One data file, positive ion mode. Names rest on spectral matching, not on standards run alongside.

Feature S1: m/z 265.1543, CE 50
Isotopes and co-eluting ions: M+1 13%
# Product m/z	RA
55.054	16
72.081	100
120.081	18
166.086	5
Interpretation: Neutral formula C14H20N2O3 ([M+H]+); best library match Valylphenylalanine, SMILES CC(C)C(N)C(O)=NC(Cc1ccccc1)C(=O)O. It comes off at 4.2 min.
Peak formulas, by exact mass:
  166.086 C9H12NO2+ (loss of C5H9NO)
  120.081 C8H10N+ phenylalanine immonium
  72.081 C4H10N+
  55.054 C4H7+

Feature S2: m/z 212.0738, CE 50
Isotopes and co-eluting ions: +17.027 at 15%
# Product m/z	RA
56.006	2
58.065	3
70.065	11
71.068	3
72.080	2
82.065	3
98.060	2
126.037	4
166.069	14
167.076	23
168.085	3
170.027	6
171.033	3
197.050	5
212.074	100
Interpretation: Formula C10H13NO2S ([M+H]+), rings plus double bonds: 5. No structure assigned. It comes off at 4.5 min.
Peak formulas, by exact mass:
  212.074 C10H14NO2S+ (precursor)
  197.050 C9H11NO2S+•
  170.027 C7H8NO2S+ (loss of C3H6)
  168.085 C9H14NS+ (loss of CO2)
  167.076 C9H13NS+•
  166.069 C9H12NS+ (loss of CH2O2)
  126.037 C6H8NS+ (loss of C4H6O2)
  98.060 C5H8NO+
  82.065 C5H8N+
  72.080 C4H10N+
  70.065 C4H8N+
  58.065 C3H8N+

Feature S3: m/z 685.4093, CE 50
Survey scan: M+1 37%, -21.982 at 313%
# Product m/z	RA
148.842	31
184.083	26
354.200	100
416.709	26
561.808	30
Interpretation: Ion C30H58N6NaO10+, likely [2M+Na]+ of C15H29N3O5; structure open. Class: Carboxylic acids and derivatives. This ion alone may not settle the call. It comes off at 4.6 min.
Peak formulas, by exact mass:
  354.200 C15H29N3NaO5+
  184.083 C6H10N5O2+

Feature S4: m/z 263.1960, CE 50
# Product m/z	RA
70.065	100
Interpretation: Composition C12H27N2O4+; not identified further. This ion alone may not settle the call. It comes off at 4.8 min.
Peak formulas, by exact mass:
  70.065 C4H8N+

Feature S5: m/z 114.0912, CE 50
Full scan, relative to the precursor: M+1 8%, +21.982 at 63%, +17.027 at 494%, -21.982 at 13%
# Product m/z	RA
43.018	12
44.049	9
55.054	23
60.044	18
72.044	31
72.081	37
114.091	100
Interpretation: Composition C6H12NO+; not identified further. It comes off at 6.0 min.
Peak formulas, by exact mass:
  114.091 C6H12NO+ (precursor)
  72.081 C4H10N+ (loss of C2H2O)
  72.044 C3H6NO+ (loss of C3H6)
  60.044 C2H6NO+ (loss of C4H6)
  55.054 C4H7+ (loss of C2H5NO)
  44.049 C2H6N+ (loss of C4H6O)
  43.018 C2H3O+ (loss of C4H9N)

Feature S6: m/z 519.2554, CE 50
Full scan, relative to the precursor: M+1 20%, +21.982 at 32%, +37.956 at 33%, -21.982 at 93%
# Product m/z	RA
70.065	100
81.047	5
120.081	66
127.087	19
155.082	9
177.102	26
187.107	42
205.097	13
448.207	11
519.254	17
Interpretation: Ion C24H35N6O7+, likely [M+H]+ of C24H34N6O7; structure open. Class: Polypeptides. It comes off at 6.2 min.
Peak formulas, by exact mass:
  519.254 C24H35N6O7+ (precursor)
  448.207 C22H30N3O7+ (loss of C2H5N3)
  205.097 C11H13N2O2+
  187.107 C8H15N2O3+
  177.102 C10H13N2O+
  155.082 C7H11N2O2+
  127.087 C6H11N2O+
  120.081 C8H10N+
  70.065 C4H8N+

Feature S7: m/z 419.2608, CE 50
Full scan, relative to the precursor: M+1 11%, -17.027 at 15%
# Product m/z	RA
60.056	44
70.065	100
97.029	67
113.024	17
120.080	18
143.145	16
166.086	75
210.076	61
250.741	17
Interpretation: Ion C17H35N6O6+; neutral C17H34N6O6, RDBE 4; structure open. It comes off at 6.3 min.
Peak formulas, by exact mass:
  210.076 C10H12NO4+
  166.086 C9H12NO2+
  120.080 C8H10N+
  113.024 C5H5O3+
  97.029 C5H5O2+
  70.065 C4H8N+

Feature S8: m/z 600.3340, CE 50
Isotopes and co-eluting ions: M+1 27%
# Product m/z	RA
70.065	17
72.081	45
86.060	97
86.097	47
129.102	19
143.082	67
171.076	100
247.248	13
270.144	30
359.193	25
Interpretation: Ion C26H46N7O9+, likely [M+H]+ of C26H45N7O9; structure open. It comes off at 6.8 min.
Peak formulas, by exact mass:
  359.193 C15H27N4O6+
  270.144 C12H20N3O4+
  247.248 C12H31N4O+
  171.076 C7H11N2O3+
  143.082 C6H11N2O2+
  129.102 C6H13N2O+
  86.097 C5H12N+
  86.060 C4H8NO+
  72.081 C4H10N+
  70.065 C4H8N+

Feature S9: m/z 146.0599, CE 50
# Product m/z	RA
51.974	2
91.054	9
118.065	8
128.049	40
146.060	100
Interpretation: Composition C9H8NO+; not identified further. May be an in-source fragment. It comes off at 7.1 min.
Peak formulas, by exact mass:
  146.060 C9H8NO+ (precursor)
  128.049 C9H6N+ (loss of H2O)
  118.065 C8H8N+ (loss of CO)
  91.054 C7H7+ (loss of C2HNO)

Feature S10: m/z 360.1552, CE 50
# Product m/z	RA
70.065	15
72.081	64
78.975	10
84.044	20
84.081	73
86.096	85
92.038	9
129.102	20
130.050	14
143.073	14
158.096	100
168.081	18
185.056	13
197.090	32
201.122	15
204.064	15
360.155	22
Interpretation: Ion C18H22N3O5+, likely [M+H]+ of C18H21N3O5; structure open. It comes off at 7.3 min.
Ranked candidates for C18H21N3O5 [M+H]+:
  CC1NC(C(=O)NC(CCC(=O)O)C(=O)O)Cc2c1[nH]c1ccccc21 (in silico) 15%
  something else 85%
Peak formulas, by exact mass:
  360.155 C18H22N3O5+ (precursor)
  201.122 C9H17N2O3+
  185.056 C7H9N2O4+
  168.081 C12H10N+
  158.096 C11H12N+
  143.073 C10H9N+•
  130.050 C5H8NO3+
  129.102 C6H13N2O+
  86.096 C5H12N+
  84.081 C5H10N+
  84.044 C4H6NO+
  72.081 C4H10N+
  70.065 C4H8N+

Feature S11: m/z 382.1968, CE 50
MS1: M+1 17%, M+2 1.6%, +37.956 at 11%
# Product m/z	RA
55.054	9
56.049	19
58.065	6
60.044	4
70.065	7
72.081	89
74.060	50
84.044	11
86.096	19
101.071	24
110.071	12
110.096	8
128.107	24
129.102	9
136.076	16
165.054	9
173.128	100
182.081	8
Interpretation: Ion C18H28N3O6+, likely [M+H]+ of C18H27N3O6; structure open. Class: Polypeptides. It comes off at 7.8 min.
Ranked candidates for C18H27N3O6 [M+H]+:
  Thr-Val-Tyr, CC(C)C(NC(=O)C(N)C(C)O)C(=O)NC(Cc1ccc(O)cc1)C(=O)O 50%
  Val-Thr-Tyr, CC(C)C(N)C(=O)NC(C(=O)NC(Cc1ccc(O)cc1)C(=O)O)C(C)O 4%
  something else 46%
Peak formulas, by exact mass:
  182.081 C9H12NO3+
  173.128 C8H17N2O2+
  165.054 C9H9O3+
  136.076 C8H10NO+
  129.102 C6H13N2O+
  128.107 C7H14NO+
  110.096 C7H12N+
  110.071 C5H8N3+
  101.071 C4H9N2O+
  86.096 C5H12N+
  84.044 C4H6NO+
  74.060 C3H8NO+
  72.081 C4H10N+
  70.065 C4H8N+
  60.044 C2H6NO+
  58.065 C3H8N+
  56.049 C3H6N+
  55.054 C4H7+

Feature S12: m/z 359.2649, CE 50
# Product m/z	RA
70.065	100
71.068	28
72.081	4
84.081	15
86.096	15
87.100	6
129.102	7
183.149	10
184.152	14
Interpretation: Ion C17H35N4O4+, likely [M+H]+ of C17H34N4O4; structure open. It comes off at 8.0 min.
Peak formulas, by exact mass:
  183.149 C10H19N2O+
  129.102 C6H13N2O+
  86.096 C5H12N+
  84.081 C5H10N+
  72.081 C4H10N+
  70.065 C4H8N+

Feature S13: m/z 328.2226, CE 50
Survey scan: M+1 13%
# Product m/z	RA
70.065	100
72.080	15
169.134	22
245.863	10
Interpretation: Composition C16H30N3O4+; not identified further. It comes off at 8.1 min.
Ranked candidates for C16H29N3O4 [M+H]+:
  Diprotin B, CC(C)CC(NC(=O)C1CCCN1C(=O)C(N)C(C)C)C(=O)O 15%
  CCC(C)C(NC(=O)C1CCCN1C(=O)C(N)C(C)C)C(=O)O 8%
  something else 77%
Peak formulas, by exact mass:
  169.134 C9H17N2O+
  72.080 C4H10N+
  70.065 C4H8N+

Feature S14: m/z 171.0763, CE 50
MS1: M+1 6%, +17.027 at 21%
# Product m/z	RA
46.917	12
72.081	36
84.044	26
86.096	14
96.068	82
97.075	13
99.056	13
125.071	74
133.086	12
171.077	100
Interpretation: Composition C7H11N2O3+; not identified further. It comes off at 8.2 min.
Peak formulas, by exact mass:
  171.077 C7H11N2O3+ (precursor)
  125.071 C6H9N2O+ (loss of CH2O2)
  99.056 C4H7N2O+ (loss of C3H4O2)
  97.075 C5H9N2+ (loss of C2H2O3)
  84.044 C4H6NO+ (loss of C3H5NO2)
  72.081 C4H10N+ (loss of C3HNO3)

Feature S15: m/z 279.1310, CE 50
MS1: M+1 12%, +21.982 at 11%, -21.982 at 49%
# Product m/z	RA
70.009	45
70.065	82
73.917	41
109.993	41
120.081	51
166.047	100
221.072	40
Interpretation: Composition C12H20N2NaO4+; not identified further. This ion alone may not settle the call. It comes off at 8.3 min.
Peak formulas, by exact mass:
  166.047 C6H9NNaO3+
  120.081 C8H10N+
  70.065 C4H8N+

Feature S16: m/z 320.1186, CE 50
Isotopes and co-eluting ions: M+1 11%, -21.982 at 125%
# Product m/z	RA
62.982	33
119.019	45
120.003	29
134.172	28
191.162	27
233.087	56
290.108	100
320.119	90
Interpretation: No confident match or formula. It comes off at 8.5 min.

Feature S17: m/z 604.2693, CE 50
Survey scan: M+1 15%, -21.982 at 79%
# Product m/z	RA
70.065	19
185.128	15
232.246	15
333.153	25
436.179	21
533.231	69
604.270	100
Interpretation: Ion C25H39N7NaO9+, likely [M+Na]+ of C25H39N7O9; structure open. It comes off at 8.8 min.
Peak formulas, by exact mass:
  604.270 C25H39N7NaO9+ (precursor)
  533.231 C22H34N6NaO8+ (loss of C3H5NO)
  185.128 C9H17N2O2+
  70.065 C4H8N+

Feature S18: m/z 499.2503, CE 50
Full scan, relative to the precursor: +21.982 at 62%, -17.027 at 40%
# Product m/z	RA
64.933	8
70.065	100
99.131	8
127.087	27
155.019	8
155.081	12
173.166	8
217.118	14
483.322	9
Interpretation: Ion C21H35N6O8+, likely [M+H]+ of C21H34N6O8; structure open. It comes off at 8.8 min.
Peak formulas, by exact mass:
  217.118 C9H17N2O4+
  173.166 C9H21N2O+
  155.081 C7H11N2O2+
  127.087 C6H11N2O+
  70.065 C4H8N+

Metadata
Sample origin: Escherichia coli
Mass spectrometer: Thermo Orbitrap Exploris 240
Time: 4 h
Strain: clinical isolate
Material: culture supernatant
Dose: 4x MIC
Project: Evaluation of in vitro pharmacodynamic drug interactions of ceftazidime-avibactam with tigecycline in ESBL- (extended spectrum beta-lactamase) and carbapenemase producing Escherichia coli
